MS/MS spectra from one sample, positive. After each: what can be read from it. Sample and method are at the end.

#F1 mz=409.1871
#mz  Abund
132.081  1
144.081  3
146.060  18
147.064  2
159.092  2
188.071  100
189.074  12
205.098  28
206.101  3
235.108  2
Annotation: The ion is C22H25N4O4+. Class: Indoles and derivatives. Estimated probability 0.99. RT = 1.1 min.
Peak assignments: m/z 146.060 C9H8NO+; m/z 188.071 C11H10NO2+; m/z 205.098 C11H13N2O2+
Ranked candidates for C11H12N2O2 [2M+H]+: Tryptophan, NC(Cc1c[nH]c2ccccc12)C(=O)O (0.30); none of these (0.70)

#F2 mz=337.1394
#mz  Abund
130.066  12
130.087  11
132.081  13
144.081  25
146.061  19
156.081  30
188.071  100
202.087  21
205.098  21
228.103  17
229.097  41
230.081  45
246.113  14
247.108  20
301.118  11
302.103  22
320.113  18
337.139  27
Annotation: Ion C16H21N2O6+, likely [M+H]+ of C16H20N2O6; structure open. Estimated probability 0.97. RT = 1.1 min.
Peak assignments: m/z 130.066 C9H8N+; m/z 130.087 C6H12NO2+; m/z 132.081 C9H10N+; m/z 144.081 C10H10N+; m/z 146.061 C9H8NO+; m/z 156.081 C11H10N+; m/z 188.071 C11H10NO2+; m/z 202.087 C12H12NO2+; m/z 205.098 C11H13N2O2+; m/z 228.103 C14H14NO2+; m/z 229.097 C13H13N2O2+; m/z 230.081 C13H12NO3+; m/z 246.113 C14H16NO3+ (C2H5NO3 lost); m/z 247.108 C13H15N2O3+ (C3H6O3 lost); m/z 301.118 C16H17N2O4+ (2 H2O lost); m/z 302.103 C16H16NO5+ (H2O + NH3 lost); m/z 320.113 C16H18NO6+ (NH3 lost); m/z 337.139 precursor
Ranked candidates for C16H20N2O6 [M+H]+: NC(Cc1cn(C2OC(CO)C(O)C2O)c2ccccc12)C(=O)O (in silico) (0.05); NC(Cc1c(C2OCC(O)C(O)C2O)[nH]c2ccccc12)C(=O)O (0.04); NC(Cc1c(C2OC(CO)C(O)C2O)[nH]c2ccccc12)C(=O)O (in silico) (0.03); NC(Cc1cn(C2OCC(O)C(O)C2O)c2ccccc12)C(=O)O (0.03); none of these (0.85)

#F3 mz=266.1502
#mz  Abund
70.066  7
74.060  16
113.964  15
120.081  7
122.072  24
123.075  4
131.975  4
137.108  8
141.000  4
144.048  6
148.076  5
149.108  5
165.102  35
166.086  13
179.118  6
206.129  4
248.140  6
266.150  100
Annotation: Ion C13H20N3O3+, likely [M+H]+ of C13H19N3O3; structure open. Estimated probability 0.82. RT = 1.2 min.
Peak assignments: m/z 70.066 C4H8N+; m/z 74.060 C3H8NO+; m/z 120.081 C8H10N+; m/z 122.072 C6H8N3+; m/z 137.108 C8H13N2+; m/z 148.076 C9H10NO+; m/z 149.108 C9H13N2+; m/z 165.102 C9H13N2O+; m/z 166.086 C9H12NO2+; m/z 179.118 C10H15N2O+ (C3H5NO2 lost); m/z 206.129 C11H16N3O+ (C2H4O2 lost); m/z 248.140 C13H18N3O2+ (H2O lost); m/z 266.150 precursor

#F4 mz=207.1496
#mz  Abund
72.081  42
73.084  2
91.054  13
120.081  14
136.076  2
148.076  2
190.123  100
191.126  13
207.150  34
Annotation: Ion C12H19N2O+, likely [M+H]+ of C12H18N2O; structure open. Class: Benzene and substituted derivatives. Estimated probability 1.00. RT = 1.2 min.
Peak assignments: m/z 72.081 C4H10N+; m/z 91.054 C7H7+; m/z 120.081 C8H10N+ (C4H9NO lost); m/z 190.123 C12H16NO+ (NH3 lost); m/z 207.150 precursor
Ranked candidates for C12H18N2O [M+H]+: N-(4-aminobutyl)-2-phenylacetamide, NCCCCNC(=O)Cc1ccccc1 (in silico) (0.22); none of these (0.78)

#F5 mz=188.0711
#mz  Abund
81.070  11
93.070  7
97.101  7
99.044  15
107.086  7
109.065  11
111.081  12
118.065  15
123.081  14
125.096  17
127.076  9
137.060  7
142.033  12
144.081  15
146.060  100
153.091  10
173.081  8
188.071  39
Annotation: The ion is C11H10NO2+. Possibly formed in the source. Estimated probability 0.98. RT = 1.3 min.
Peak assignments: m/z 99.044 C5H7O2+ (C6H3N lost); m/z 118.065 C8H8N+ (C3H2O2 lost); m/z 144.081 C10H10N+ (CO2 lost); m/z 146.060 C9H8NO+ (C2H2O lost); m/z 188.071 precursor

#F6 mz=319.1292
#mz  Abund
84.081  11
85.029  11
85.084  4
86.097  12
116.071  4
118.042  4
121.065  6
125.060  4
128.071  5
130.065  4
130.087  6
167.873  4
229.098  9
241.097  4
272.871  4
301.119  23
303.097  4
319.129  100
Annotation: Best ion formula, uncertain: C16H19N2O5+. Estimated probability 0.66. RT = 1.3 min.
Peak assignments: m/z 84.081 C5H10N+; m/z 85.029 C4H5O2+; m/z 86.097 C5H12N+; m/z 116.071 C5H10NO2+; m/z 118.042 C8H6O+•; m/z 121.065 C8H9O+; m/z 125.060 C7H9O2+; m/z 128.071 C6H10NO2+; m/z 130.065 C9H8N+; m/z 130.087 C6H12NO2+; m/z 229.098 C13H13N2O2+ (C3H6O3 lost); m/z 241.097 C14H13N2O2+ (C2H6O3 lost); m/z 301.119 C16H17N2O4+ (H2O lost); m/z 303.097 C15H15N2O5+ (CH4 lost); m/z 319.129 precursor

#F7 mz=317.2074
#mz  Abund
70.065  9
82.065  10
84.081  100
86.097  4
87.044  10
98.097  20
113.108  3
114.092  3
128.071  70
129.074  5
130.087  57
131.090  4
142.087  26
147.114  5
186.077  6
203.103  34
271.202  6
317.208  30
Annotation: Ion C15H29N2O5+, likely [M+H]+ of C15H28N2O5; structure open. Class: Carboxylic acids and derivatives. Estimated probability 0.87. RT = 1.4 min.
Peak assignments: m/z 70.065 C4H8N+; m/z 82.065 C5H8N+; m/z 84.081 C5H10N+; m/z 87.044 C4H7O2+; m/z 98.097 C6H12N+; m/z 128.071 C6H10NO2+; m/z 130.087 C6H12NO2+; m/z 142.087 C7H12NO2+; m/z 147.114 C6H15N2O2+; m/z 186.077 C8H12NO4+; m/z 203.103 C8H15N2O4+; m/z 271.202 C14H27N2O3+ (CH2O2 lost); m/z 317.208 precursor

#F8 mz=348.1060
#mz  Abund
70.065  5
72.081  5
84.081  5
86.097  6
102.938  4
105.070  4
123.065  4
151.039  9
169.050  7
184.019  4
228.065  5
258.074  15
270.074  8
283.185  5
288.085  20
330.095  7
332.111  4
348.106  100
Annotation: The ion is C15H19NNaO7+. Another ion of the same compound would help confirm this. Estimated probability 0.90. RT = 1.4 min.
Peak assignments: m/z 70.065 C4H8N+; m/z 72.081 C4H10N+; m/z 84.081 C5H10N+; m/z 86.097 C5H12N+; m/z 105.070 C8H9+; m/z 123.065 C4H11O4+; m/z 151.039 C8H7O3+; m/z 169.050 C8H9O4+; m/z 228.065 C11H11NNaO3+; m/z 258.074 C12H13NNaO4+ (C3H6O3 lost); m/z 270.074 C13H13NNaO4+ (C2H6O3 lost); m/z 288.085 C13H15NNaO5+ (C2H4O2 lost); m/z 330.095 C15H17NNaO6+ (H2O lost); m/z 348.106 precursor

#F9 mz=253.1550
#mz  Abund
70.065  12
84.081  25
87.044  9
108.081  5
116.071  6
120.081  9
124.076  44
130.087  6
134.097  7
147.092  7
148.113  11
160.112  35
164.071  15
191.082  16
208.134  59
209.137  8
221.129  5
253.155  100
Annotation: Best ion formula, uncertain: C13H21N2O3+. Estimated probability 0.76. RT = 1.4 min.
Peak assignments: m/z 70.065 C4H8N+; m/z 84.081 C5H10N+; m/z 87.044 C4H7O2+; m/z 108.081 C7H10N+; m/z 116.071 C5H10NO2+; m/z 120.081 C8H10N+; m/z 124.076 C7H10NO+; m/z 130.087 C6H12NO2+; m/z 134.097 C9H12N+; m/z 147.092 C9H11N2+; m/z 148.113 C10H14N+; m/z 160.112 C11H14N+ (C2H7NO3 lost); m/z 164.071 C9H10NO2+ (C4H11NO lost); m/z 191.082 C10H11N2O2+ (C3H10O lost); m/z 208.134 C12H18NO2+ (CH3NO lost); m/z 221.129 C12H17N2O2+ (CH4O lost); m/z 253.155 precursor

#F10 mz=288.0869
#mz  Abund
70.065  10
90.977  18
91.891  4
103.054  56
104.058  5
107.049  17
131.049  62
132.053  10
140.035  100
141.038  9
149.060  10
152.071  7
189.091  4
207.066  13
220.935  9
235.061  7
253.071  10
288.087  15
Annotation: Ion C15H14NO5+, likely [M+H]+ of C15H13NO5; structure open. Estimated probability 0.94. RT = 1.6 min.
Peak assignments: m/z 70.065 C4H8N+; m/z 103.054 C8H7+; m/z 107.049 C7H7O+; m/z 131.049 C9H7O+; m/z 140.035 C6H6NO3+; m/z 149.060 C9H9O2+; m/z 152.071 C8H10NO2+; m/z 189.091 C12H13O2+ (C3HNO3 lost); m/z 207.066 C11H11O4+ (C4H3NO lost); m/z 235.061 C12H11O5+ (C3H3N lost); m/z 288.087 precursor
Ranked candidates for C15H13NO5 [M+H]+: O=C(OC(Cc1ccccc1)C(=O)O)c1cccnc1O (in silico) (0.17); O=C(O)c1ccc(=O)n(C(Cc2ccccc2)C(=O)O)c1 (0.10); none of these (0.73)

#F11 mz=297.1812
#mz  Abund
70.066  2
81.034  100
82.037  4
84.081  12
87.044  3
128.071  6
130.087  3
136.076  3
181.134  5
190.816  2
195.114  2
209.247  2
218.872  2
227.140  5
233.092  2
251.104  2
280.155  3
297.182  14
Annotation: The ion is C15H25N2O4+. Estimated probability 0.99. RT = 1.7 min.
Peak assignments: m/z 81.034 C5H5O+; m/z 84.081 C5H10N+; m/z 128.071 C6H10NO2+; m/z 181.134 C10H17N2O+; m/z 227.140 C11H19N2O3+ (C4H6O lost); m/z 297.182 precursor
Ranked candidates for C15H24N2O4 [M+H]+: CCCC(=O)NC(CCCCNCc1ccco1)C(=O)O (in silico) (0.14); none of these (0.86)

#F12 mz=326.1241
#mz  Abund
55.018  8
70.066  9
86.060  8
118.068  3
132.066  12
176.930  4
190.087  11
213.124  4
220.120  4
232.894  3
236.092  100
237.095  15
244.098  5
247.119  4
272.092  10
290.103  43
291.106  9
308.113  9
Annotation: Ion C15H20NO7+, likely [M+H]+ of C15H19NO7; structure open. Estimated probability 0.71. RT = 1.8 min.
Peak assignments: m/z 55.018 C3H3O+; m/z 70.066 C4H8N+; m/z 86.060 C4H8NO+; m/z 132.066 C5H10NO3+; m/z 190.087 C11H12NO2+; m/z 236.092 C12H14NO4+ (C3H6O3 lost); m/z 244.098 C14H14NO3+ (CH6O4 lost); m/z 272.092 C15H14NO4+ (3 H2O lost); m/z 290.103 C15H16NO5+ (2 H2O lost); m/z 308.113 C15H18NO6+ (H2O lost)
Ranked candidates for C15H19NO7 [M+H]+: O=C(O)C(Cc1ccccc1)N=CC1(O)OCC(O)C(O)C1O (0.16); O=C(O)CCCC(NC(Cc1ccc(O)cc1)C(=O)O)C(=O)O (0.03); none of these (0.81)

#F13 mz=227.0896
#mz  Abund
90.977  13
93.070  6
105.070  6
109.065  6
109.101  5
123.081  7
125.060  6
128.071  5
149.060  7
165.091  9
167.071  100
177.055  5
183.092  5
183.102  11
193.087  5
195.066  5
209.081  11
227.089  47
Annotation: Ion C9H16NaO5+, likely [M+Na]+ of C9H16O5; structure open. Another ion of the same compound would help confirm this. Estimated probability 0.92. RT = 1.8 min.
Peak assignments: m/z 93.070 C7H9+; m/z 105.070 C8H9+; m/z 109.065 C7H9O+; m/z 109.101 C8H13+; m/z 123.081 C8H11O+; m/z 125.060 C7H9O2+; m/z 149.060 C9H9O2+ (H7NaO3 lost); m/z 167.071 C9H11O3+ (H5NaO2 lost); m/z 227.089 precursor

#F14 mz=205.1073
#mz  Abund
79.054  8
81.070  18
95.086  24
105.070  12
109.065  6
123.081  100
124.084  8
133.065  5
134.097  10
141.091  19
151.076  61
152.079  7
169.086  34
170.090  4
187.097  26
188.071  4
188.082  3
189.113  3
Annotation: Ion C9H17O5+, likely [M+H]+ of C9H16O5; structure open. Estimated probability 0.97. RT = 1.8 min.
Peak assignments: m/z 79.054 C6H7+; m/z 81.070 C6H9+; m/z 95.086 C7H11+; m/z 105.070 C8H9+; m/z 109.065 C7H9O+ (C2H8O4 lost); m/z 123.081 C8H11O+ (CH6O4 lost); m/z 133.065 C9H9O+ (H8O4 lost); m/z 141.091 C8H13O2+ (CH2O2 + H2O lost); m/z 151.076 C9H11O2+ (3 H2O lost); m/z 169.086 C9H13O3+ (2 H2O lost); m/z 187.097 C9H15O4+ (H2O lost)

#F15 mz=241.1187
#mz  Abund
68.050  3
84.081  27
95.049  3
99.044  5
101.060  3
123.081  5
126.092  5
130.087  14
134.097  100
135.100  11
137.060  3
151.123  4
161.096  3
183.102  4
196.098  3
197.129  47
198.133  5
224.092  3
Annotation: Ion C11H17N2O4+, likely [M+H]+ of C11H16N2O4; structure open. Class: Carboxylic acids and derivatives. Estimated probability 0.88. RT = 1.9 min.
Peak assignments: m/z 84.081 C5H10N+; m/z 99.044 C5H7O2+; m/z 123.081 C8H11O+; m/z 126.092 C7H12NO+; m/z 130.087 C6H12NO2+; m/z 134.097 C9H12N+; m/z 183.102 C10H15O3+ (CH2N2O lost); m/z 197.129 C10H17N2O2+ (CO2 lost)
Ranked candidates for C11H16N2O4 [M+H]+: NC(CCCCn1cccc1C(=O)O)C(=O)O (in silico) (0.12); none of these (0.88)

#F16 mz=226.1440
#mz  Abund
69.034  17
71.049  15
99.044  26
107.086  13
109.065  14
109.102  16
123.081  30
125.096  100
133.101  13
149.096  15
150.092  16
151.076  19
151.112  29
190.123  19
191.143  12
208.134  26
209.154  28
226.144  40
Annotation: The ion is C12H20NO3+. Estimated probability 0.99. RT = 1.9 min.
Peak assignments: m/z 69.034 C4H5O+; m/z 71.049 C4H7O+; m/z 99.044 C5H7O2+; m/z 107.086 C8H11+; m/z 109.065 C7H9O+; m/z 109.102 C8H13+; m/z 123.081 C8H11O+; m/z 125.096 C8H13O+; m/z 133.101 C10H13+ (C2H7NO3 lost); m/z 149.096 C10H13O+ (C2H7NO2 lost); m/z 150.092 C9H12NO+ (C3H8O2 lost); m/z 151.076 C9H11O2+ (C3H9NO lost); m/z 151.112 C10H15O+ (C2H5NO2 lost); m/z 190.123 C12H16NO+ (2 H2O lost); m/z 208.134 C12H18NO2+ (H2O lost); m/z 226.144 precursor

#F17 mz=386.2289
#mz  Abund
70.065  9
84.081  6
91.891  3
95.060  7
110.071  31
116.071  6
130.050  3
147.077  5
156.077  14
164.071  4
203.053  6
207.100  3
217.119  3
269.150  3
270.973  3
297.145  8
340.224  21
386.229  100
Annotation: Best ion formula, uncertain: C18H32N3O6+. Estimated probability 0.74. RT = 2.0 min.
Peak assignments: m/z 70.065 C4H8N+; m/z 84.081 C5H10N+; m/z 95.060 C5H7N2+; m/z 110.071 C5H8N3+; m/z 116.071 C5H10NO2+; m/z 130.050 C5H8NO3+; m/z 147.077 C5H11N2O3+; m/z 156.077 C6H10N3O2+; m/z 164.071 C9H10NO2+; m/z 203.053 C6H9N3O5+•; m/z 207.100 C10H13N3O2+•; m/z 217.119 C9H17N2O4+; m/z 269.150 C13H21N2O4+; m/z 297.145 C14H21N2O5+ (C4H11NO lost); m/z 340.224 C17H30N3O4+ (CH2O2 lost); m/z 386.229 precursor

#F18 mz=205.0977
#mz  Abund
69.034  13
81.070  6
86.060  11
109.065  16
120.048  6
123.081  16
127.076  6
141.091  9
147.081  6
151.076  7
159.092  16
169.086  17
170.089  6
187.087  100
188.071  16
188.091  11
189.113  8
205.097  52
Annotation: Ion C11H13N2O2+, likely [M+H]+ of C11H12N2O2; structure open. Estimated probability 0.76. RT = 2.0 min.
Peak assignments: m/z 69.034 C4H5O+; m/z 81.070 C6H9+; m/z 86.060 C4H8NO+; m/z 109.065 C7H9O+ (C4H4N2O lost); m/z 123.081 C8H11O+ (C3H2N2O lost); m/z 127.076 C7H11O2+ (C4H2N2 lost); m/z 147.081 C10H11O+ (CH2N2O lost); m/z 151.076 C9H11O2+ (C2H2N2 lost); m/z 159.092 C10H11N2+ (CH2O2 lost); m/z 187.087 C11H11N2O+ (H2O lost); m/z 188.071 C11H10NO2+ (NH3 lost); m/z 205.097 precursor

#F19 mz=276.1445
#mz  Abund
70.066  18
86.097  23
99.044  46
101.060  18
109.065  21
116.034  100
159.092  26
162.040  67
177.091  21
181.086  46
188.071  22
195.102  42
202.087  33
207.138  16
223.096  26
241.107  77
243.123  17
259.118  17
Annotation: The ion is C12H22NO6+. Estimated probability 0.93. RT = 2.1 min.
Peak assignments: m/z 99.044 C5H7O2+; m/z 101.060 C5H9O2+; m/z 109.065 C7H9O+; m/z 162.040 C5H8NO5+; m/z 177.091 C11H13O2+ (CH9NO4 lost); m/z 181.086 C10H13O3+ (C2H9NO3 lost); m/z 188.071 C11H10NO2+ (CH12O4 lost); m/z 195.102 C11H15O3+ (CH7NO3 lost); m/z 223.096 C12H15O4+ (2 H2O + NH3 lost); m/z 241.107 C12H17O5+ (H2O + NH3 lost); m/z 259.118 C12H19O6+ (NH3 lost)

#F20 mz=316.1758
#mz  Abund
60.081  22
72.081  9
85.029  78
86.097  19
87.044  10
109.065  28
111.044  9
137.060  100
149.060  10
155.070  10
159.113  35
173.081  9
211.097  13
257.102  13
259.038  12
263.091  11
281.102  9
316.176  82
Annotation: Level 3: CAR 8:2;O2 | C15H25NO6 | [M+H]+. RT = 2.1 min.
Peak assignments: m/z 60.081 C3H10N+; m/z 72.081 C4H10N+; m/z 85.029 C4H5O2+; m/z 86.097 C5H12N+; m/z 87.044 C4H7O2+; m/z 109.065 C7H9O+; m/z 111.044 C6H7O2+; m/z 137.060 C8H9O2+; m/z 149.060 C9H9O2+; m/z 155.070 C8H11O3+; m/z 173.081 C8H13O4+; m/z 211.097 C11H15O4+; m/z 257.102 C12H17O6+ (C3H9N lost); m/z 316.176 precursor

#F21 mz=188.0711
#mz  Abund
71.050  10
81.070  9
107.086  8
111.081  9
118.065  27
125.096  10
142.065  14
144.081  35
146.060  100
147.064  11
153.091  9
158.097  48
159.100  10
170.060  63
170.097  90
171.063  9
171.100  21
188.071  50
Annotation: The ion is C11H10NO2+. Possibly formed in the source. Estimated probability 0.99. RT = 2.2 min.
Peak assignments: m/z 118.065 C8H8N+ (C3H2O2 lost); m/z 142.065 C10H8N+ (CH2O2 lost); m/z 144.081 C10H10N+ (CO2 lost); m/z 146.060 C9H8NO+ (C2H2O lost); m/z 170.060 C11H8NO+ (H2O lost); m/z 188.071 precursor

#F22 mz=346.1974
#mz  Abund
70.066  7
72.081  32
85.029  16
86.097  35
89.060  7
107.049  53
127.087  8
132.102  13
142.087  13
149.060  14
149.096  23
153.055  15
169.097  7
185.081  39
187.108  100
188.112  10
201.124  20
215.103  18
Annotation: Ion C15H28N3O6+, likely [M+H]+ of C15H27N3O6; structure open. Estimated probability 0.93. RT = 2.2 min.
Peak assignments: m/z 70.066 C4H8N+; m/z 72.081 C4H10N+; m/z 85.029 C4H5O2+; m/z 86.097 C5H12N+; m/z 89.060 C4H9O2+; m/z 107.049 C7H7O+; m/z 127.087 C6H11N2O+; m/z 132.102 C6H14NO2+; m/z 142.087 C7H12NO2+; m/z 149.060 C9H9O2+; m/z 149.096 C10H13O+; m/z 153.055 C8H9O3+; m/z 169.097 C8H13N2O2+; m/z 185.081 C9H13O4+; m/z 187.108 C8H15N2O3+; m/z 201.124 C9H17N2O3+; m/z 215.103 C9H15N2O4+

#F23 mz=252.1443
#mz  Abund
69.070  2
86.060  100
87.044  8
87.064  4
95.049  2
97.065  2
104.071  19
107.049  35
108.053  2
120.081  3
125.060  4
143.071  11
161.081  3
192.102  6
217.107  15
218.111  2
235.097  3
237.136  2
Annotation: The ion is C10H22NO6+. Estimated probability 1.00. RT = 2.2 min.
Peak assignments: m/z 87.044 C4H7O2+; m/z 107.049 C7H7O+; m/z 125.060 C7H9O2+; m/z 143.071 C7H11O3+; m/z 217.107 C10H17O5+ (H2O + NH3 lost)

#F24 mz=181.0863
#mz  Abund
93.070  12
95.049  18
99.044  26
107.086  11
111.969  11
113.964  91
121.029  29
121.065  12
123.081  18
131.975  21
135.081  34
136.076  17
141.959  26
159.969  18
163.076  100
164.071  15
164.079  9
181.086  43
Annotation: The ion is C10H13O3+. Estimated probability 0.99. RT = 2.3 min.
Peak assignments: m/z 93.070 C7H9+ (C3H4O3 lost); m/z 95.049 C6H7O+ (C4H6O2 lost); m/z 99.044 C5H7O2+ (C5H6O lost); m/z 107.086 C8H11+ (C2H2O3 lost); m/z 121.029 C7H5O2+ (C3H8O lost); m/z 121.065 C8H9O+ (C2H4O2 lost); m/z 123.081 C8H11O+ (C2H2O2 lost); m/z 135.081 C9H11O+ (CH2O2 lost); m/z 163.076 C10H11O2+ (H2O lost); m/z 181.086 precursor

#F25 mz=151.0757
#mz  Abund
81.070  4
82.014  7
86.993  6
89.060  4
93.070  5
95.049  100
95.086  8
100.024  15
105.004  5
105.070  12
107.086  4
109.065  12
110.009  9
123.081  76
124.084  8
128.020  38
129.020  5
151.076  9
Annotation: The ion is C9H11O2+. Estimated probability 0.96. RT = 2.3 min.
Peak assignments: m/z 81.070 C6H9+ (C3H2O2 lost); m/z 93.070 C7H9+ (C2H2O2 lost); m/z 95.049 C6H7O+ (C3H4O lost); m/z 95.086 C7H11+ (C2O2 lost); m/z 105.070 C8H9+ (CH2O2 lost); m/z 107.086 C8H11+ (CO2 lost); m/z 109.065 C7H9O+ (C2H2O lost); m/z 123.081 C8H11O+ (CO lost); m/z 151.076 precursor

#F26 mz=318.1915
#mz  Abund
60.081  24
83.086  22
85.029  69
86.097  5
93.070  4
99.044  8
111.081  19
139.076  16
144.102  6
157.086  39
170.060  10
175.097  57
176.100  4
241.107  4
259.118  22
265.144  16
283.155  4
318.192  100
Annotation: Fragments are those of a acylcarnitine. Mass fits CAR 8:1;O2, C15H27NO6, as [M+H]+. RT = 2.3 min.
Peak assignments: m/z 60.081 C3H10N+; m/z 83.086 C6H11+; m/z 85.029 C4H5O2+; m/z 86.097 C5H12N+; m/z 93.070 C7H9+; m/z 99.044 C5H7O2+; m/z 111.081 C7H11O+; m/z 139.076 C8H11O2+; m/z 144.102 C7H14NO2+; m/z 157.086 C8H13O3+; m/z 170.060 C11H8NO+; m/z 175.097 C8H15O4+; m/z 241.107 C12H17O5+ (C3H11NO lost); m/z 259.118 C12H19O6+ (C3H9N lost); m/z 265.144 C15H21O4+ (2 H2O + NH3 lost); m/z 283.155 C15H23O5+ (H2O + NH3 lost); m/z 318.192 precursor

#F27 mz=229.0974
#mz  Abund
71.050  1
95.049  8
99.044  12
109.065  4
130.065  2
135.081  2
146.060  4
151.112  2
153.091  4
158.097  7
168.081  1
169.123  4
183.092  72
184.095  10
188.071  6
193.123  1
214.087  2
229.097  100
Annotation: The ion is C13H13N2O2+. Estimated probability 1.00. RT = 2.3 min.
Peak assignments: m/z 95.049 C6H7O+; m/z 99.044 C5H7O2+; m/z 109.065 C7H9O+; m/z 146.060 C9H8NO+ (C4H5NO lost); m/z 158.097 C11H12N+ (C2HNO2 lost); m/z 183.092 C12H11N2+ (CH2O2 lost); m/z 188.071 C11H10NO2+ (C2H3N lost); m/z 229.097 precursor

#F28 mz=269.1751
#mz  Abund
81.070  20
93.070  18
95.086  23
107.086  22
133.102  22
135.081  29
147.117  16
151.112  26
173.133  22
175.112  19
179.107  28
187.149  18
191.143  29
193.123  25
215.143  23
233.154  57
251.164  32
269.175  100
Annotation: Level 3: related to the [M+H-H2O]+ ion of Dihydroartemisinin, CC1CCC2C(C)C(O)OC3OC4(C)CCC1C32OO4, with +H2 (+2.0157 Da). 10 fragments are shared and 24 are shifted. Ion formula C15H25O4+. Treat the relationship as a lead only. RT = 2.3 min.
Peak assignments: m/z 81.070 C6H9+; m/z 93.070 C7H9+; m/z 95.086 C7H11+; m/z 107.086 C8H11+; m/z 133.102 C10H13+; m/z 135.081 C9H11O+; m/z 147.117 C11H15+; m/z 151.112 C10H15O+; m/z 173.133 C13H17+ (C2H8O4 lost); m/z 175.112 C12H15O+ (C3H10O3 lost); m/z 187.149 C14H19+ (CH6O4 lost); m/z 191.143 C13H19O+ (C2H6O3 lost); m/z 193.123 C12H17O2+ (C3H8O2 lost); m/z 215.143 C15H19O+ (3 H2O lost); m/z 233.154 C15H21O2+ (2 H2O lost); m/z 251.164 C15H23O3+ (H2O lost); m/z 269.175 precursor

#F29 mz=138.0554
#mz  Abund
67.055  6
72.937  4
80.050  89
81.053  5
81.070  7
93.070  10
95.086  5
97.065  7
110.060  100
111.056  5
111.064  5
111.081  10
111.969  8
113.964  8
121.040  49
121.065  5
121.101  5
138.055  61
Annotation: The ion is C7H8NO2+. Estimated probability 0.96. RT = 2.4 min.
Peak assignments: m/z 67.055 C5H7+ (C2HNO2 lost); m/z 80.050 C5H6N+ (C2H2O2 lost); m/z 110.060 C6H8NO+ (CO lost); m/z 138.055 precursor

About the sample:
Sample origin: Homo sapiens
Instrument: Q Exactive
Study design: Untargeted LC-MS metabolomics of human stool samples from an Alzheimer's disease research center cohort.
Run details: material: stool
Project: U19 Stanford ADRC Samples
Tags: metabolomics, stool samples
